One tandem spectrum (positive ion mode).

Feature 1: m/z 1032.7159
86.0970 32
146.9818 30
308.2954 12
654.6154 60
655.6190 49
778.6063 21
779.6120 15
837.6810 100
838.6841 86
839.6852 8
Unassigned. RT = 16.5 min

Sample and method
Organism or sample type: Homo sapiens
Acquired on: Q-Exactive MS
Study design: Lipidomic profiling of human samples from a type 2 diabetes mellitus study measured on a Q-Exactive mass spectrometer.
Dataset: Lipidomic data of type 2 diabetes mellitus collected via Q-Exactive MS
